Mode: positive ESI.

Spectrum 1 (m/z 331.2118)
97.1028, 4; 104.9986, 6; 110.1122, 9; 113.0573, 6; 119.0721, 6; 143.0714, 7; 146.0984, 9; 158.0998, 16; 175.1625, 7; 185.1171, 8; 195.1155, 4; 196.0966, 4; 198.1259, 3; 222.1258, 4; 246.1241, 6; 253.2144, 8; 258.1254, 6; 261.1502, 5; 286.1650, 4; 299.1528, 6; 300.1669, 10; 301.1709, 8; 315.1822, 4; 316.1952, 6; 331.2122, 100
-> Not annotated. Retention time: 26.7 min.

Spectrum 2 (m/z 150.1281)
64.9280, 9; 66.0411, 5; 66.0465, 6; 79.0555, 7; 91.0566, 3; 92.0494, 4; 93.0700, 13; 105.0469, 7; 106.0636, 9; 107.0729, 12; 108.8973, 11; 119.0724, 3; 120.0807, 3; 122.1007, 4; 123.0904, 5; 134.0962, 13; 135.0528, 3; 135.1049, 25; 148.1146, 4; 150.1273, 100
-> Composition C10H16N+; not identified further. Retention time: 26.2 min.
Peaks: 150.1273 C10H16N+ precursor; 135.1049 C9H13N+•; 134.0962 C9H12N+; 120.0807 C8H10N+; 107.0729 C7H9N+•; 93.0700 C7H9+; 92.0494 C6H6N+

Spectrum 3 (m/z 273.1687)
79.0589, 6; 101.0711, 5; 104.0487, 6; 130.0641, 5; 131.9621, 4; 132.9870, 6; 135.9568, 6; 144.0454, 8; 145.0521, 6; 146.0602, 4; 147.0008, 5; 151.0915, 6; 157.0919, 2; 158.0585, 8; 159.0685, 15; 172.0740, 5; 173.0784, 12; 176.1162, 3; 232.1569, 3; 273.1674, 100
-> Unknown. Retention time: 26.4 min.

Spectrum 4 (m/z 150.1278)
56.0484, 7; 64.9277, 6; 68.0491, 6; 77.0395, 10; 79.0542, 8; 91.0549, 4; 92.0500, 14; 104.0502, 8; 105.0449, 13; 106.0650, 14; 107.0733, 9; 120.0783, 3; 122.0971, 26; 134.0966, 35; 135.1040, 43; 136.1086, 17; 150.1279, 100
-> Composition C10H16N+; not identified further. Retention time: 26.2 min.
Peaks: 150.1279 C10H16N+ precursor; 135.1040 C9H13N+•; 134.0966 C9H12N+; 122.0971 C8H12N+; 107.0733 C7H9N+•; 106.0650 C7H8N+; 92.0500 C6H6N+; 91.0549 C7H7+; 79.0542 C6H7+; 77.0395 C6H5+; 68.0491 C4H6N+

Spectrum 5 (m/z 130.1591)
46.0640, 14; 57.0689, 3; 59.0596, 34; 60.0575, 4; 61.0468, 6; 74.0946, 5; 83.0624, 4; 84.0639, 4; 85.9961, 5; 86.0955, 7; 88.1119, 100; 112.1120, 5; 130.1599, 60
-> Composition C8H20N+; not identified further. Class: Organonitrogen compounds. Retention time: 26.6 min.
Peaks: 130.1599 C8H20N+ precursor; 88.1119 C5H14N+

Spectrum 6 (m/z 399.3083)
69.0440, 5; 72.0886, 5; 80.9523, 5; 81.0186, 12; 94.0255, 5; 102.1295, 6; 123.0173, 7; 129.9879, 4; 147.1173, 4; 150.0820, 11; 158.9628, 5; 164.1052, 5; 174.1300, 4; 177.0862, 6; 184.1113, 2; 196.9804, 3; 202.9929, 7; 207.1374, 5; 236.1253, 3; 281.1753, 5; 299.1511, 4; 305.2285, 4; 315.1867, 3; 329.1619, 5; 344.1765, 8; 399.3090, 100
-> Unassigned. Retention time: 26.6 min.

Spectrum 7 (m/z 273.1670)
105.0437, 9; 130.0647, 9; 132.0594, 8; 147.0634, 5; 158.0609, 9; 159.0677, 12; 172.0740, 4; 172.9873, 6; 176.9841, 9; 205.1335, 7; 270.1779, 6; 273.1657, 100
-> No annotation. Retention time: 26.2 min.

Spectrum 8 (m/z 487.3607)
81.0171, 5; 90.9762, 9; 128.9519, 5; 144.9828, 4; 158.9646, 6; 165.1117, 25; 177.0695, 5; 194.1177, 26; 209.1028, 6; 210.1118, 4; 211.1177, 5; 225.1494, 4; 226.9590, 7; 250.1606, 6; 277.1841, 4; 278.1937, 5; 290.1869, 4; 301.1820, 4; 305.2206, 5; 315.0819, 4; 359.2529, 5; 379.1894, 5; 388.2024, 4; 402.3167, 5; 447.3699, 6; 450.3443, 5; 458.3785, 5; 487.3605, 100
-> Unassigned. Retention time: 26.2 min.

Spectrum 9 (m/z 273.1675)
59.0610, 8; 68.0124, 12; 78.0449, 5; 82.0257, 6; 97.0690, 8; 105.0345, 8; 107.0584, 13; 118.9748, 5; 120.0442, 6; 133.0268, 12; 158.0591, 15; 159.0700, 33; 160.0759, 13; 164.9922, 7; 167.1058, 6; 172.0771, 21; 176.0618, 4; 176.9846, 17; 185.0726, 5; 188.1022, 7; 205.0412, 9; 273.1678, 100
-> Unknown. Retention time: 26.4 min.

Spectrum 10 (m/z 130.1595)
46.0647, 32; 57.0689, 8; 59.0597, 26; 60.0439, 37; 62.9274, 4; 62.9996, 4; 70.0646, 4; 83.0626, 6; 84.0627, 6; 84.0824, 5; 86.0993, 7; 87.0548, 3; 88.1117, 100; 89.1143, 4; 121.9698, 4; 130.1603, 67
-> Composition C8H20N+; not identified further. Class: Organonitrogen compounds. Retention time: 26.6 min.
Peaks: 130.1603 C8H20N+ precursor; 88.1117 C5H14N+; 57.0689 C4H9+; 46.0647 C2H8N+

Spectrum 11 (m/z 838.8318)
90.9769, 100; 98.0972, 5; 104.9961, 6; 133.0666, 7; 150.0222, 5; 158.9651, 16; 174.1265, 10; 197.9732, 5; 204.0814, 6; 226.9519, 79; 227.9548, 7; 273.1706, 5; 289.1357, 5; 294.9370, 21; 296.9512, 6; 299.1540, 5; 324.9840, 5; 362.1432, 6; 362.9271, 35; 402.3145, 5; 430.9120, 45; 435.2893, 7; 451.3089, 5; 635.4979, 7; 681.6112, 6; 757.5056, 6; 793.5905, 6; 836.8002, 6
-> Not annotated. Retention time: 26.8 min.

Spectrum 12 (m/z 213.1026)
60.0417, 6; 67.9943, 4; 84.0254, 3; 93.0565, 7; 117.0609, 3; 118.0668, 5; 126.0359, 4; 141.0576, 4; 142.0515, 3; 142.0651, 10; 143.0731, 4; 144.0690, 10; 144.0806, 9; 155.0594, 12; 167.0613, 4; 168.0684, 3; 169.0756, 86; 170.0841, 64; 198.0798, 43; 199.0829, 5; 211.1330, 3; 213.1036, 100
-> Level 2: Harmine | C13H12N2O | [M+H]+ | COc1ccc2c(c1)[nH]c1c(C)nccc12. Belongs to Harmala alkaloids. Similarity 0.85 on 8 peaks. Retention time: 26.4 min.
Peaks: 213.1036 C13H13N2O+ precursor; 198.0798 C12H10N2O+•; 170.0841 C11H10N2+•; 169.0756 C11H9N2+; 144.0806 C10H10N+; 142.0651 C10H8N+

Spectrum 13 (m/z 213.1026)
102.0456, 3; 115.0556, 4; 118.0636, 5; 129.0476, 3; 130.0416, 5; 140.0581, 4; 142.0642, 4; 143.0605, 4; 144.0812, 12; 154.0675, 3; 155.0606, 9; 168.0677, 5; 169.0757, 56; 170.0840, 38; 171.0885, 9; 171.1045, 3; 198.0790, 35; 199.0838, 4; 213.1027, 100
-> Putatively Harmine (C13H12N2O, [M+H]+): COc1ccc2c(c1)[nH]c1c(C)nccc12. (Alkaloids and derivatives > Harmala alkaloids). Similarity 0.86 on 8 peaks. Retention time: 26.6 min.
Peaks: 213.1027 C13H13N2O+ precursor; 198.0790 C12H10N2O+•; 170.0840 C11H10N2+•; 169.0757 C11H9N2+; 155.0606 C10H7N2+; 144.0812 C10H10N+

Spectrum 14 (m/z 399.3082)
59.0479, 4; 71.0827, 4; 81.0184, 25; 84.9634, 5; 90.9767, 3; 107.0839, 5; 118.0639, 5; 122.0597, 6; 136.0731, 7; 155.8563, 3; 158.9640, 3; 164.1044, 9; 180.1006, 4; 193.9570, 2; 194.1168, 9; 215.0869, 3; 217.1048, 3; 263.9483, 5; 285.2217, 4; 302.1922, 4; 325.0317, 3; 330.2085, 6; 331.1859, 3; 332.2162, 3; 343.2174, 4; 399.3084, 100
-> Not annotated. Retention time: 26.3 min.

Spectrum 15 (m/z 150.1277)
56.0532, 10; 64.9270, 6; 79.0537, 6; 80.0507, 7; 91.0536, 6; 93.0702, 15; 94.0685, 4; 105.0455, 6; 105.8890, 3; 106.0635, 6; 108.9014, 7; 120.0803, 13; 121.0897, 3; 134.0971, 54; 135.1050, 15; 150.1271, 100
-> Composition C10H16N+; not identified further. Retention time: 26.7 min.
Peaks: 150.1271 C10H16N+ precursor; 135.1050 C9H13N+•; 134.0971 C9H12N+; 120.0803 C8H10N+; 93.0702 C7H9+; 91.0536 C7H7+; 79.0537 C6H7+

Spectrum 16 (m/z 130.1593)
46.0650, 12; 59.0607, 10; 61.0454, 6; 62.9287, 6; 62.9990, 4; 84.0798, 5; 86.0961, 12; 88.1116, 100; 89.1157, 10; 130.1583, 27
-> Composition C8H20N+; not identified further. Class: Organonitrogen compounds. Retention time: 26.8 min.
Peaks: 130.1583 C8H20N+ precursor; 88.1116 C5H14N+; 86.0961 C5H12N+; 46.0650 C2H8N+

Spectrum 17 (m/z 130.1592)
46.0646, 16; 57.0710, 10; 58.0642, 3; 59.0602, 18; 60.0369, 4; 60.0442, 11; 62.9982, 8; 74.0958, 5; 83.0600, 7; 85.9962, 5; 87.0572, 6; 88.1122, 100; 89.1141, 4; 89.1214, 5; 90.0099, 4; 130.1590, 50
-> Composition C8H20N+; not identified further. Class: Organonitrogen compounds. Retention time: 26.8 min.
Peaks: 130.1590 C8H20N+ precursor; 88.1122 C5H14N+; 74.0958 C4H12N+; 46.0646 C2H8N+

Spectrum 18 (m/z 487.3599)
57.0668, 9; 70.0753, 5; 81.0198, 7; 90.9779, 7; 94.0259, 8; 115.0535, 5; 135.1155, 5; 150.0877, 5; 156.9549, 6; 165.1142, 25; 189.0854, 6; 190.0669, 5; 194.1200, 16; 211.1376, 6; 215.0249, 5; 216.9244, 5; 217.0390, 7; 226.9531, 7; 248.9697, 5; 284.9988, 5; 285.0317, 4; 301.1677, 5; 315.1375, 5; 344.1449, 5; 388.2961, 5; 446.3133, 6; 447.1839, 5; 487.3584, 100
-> No confident match or formula. Retention time: 26.5 min.

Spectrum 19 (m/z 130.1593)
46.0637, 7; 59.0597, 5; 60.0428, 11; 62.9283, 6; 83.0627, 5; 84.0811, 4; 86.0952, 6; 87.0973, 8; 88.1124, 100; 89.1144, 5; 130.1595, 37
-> Composition C8H20N+; not identified further. Class: Organonitrogen compounds. Retention time: 26.6 min.
Peaks: 130.1595 C8H20N+ precursor; 88.1124 C5H14N+

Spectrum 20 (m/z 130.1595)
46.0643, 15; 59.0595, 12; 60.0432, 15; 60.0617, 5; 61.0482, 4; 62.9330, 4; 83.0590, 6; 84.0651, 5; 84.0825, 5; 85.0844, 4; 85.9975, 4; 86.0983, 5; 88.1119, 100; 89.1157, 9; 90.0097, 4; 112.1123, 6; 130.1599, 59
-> Composition C8H20N+; not identified further. Class: Organonitrogen compounds. Retention time: 26.4 min.
Peaks: 130.1599 C8H20N+ precursor; 88.1119 C5H14N+; 46.0643 C2H8N+

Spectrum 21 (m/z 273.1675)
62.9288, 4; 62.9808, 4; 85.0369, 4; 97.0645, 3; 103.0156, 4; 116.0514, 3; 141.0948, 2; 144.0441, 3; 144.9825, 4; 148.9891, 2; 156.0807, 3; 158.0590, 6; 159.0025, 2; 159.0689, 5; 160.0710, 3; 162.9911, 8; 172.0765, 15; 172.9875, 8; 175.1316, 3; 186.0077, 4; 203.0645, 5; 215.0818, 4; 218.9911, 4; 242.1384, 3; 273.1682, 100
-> No annotation. Retention time: 26.7 min.

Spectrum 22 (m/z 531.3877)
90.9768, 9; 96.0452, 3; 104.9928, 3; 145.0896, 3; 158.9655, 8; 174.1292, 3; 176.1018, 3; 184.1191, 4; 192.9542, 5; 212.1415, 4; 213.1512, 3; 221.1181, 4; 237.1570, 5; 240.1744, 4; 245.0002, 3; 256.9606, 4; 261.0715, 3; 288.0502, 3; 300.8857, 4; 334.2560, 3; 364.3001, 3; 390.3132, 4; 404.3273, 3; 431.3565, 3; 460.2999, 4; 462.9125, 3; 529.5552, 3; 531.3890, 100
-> No annotation. Retention time: 26.7 min.

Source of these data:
Organism: Pseudomonas aeruginosa
Acquired on: timsTOF Pro
Material: bacterial cell pellet
Strain: isolate CH2690
Time: grown to OD600 about 2
Medium: LB medium
Extract: methanol
Method: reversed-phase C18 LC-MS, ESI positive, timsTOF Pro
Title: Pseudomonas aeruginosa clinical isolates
Tags: Pseudomonas aeruginosa
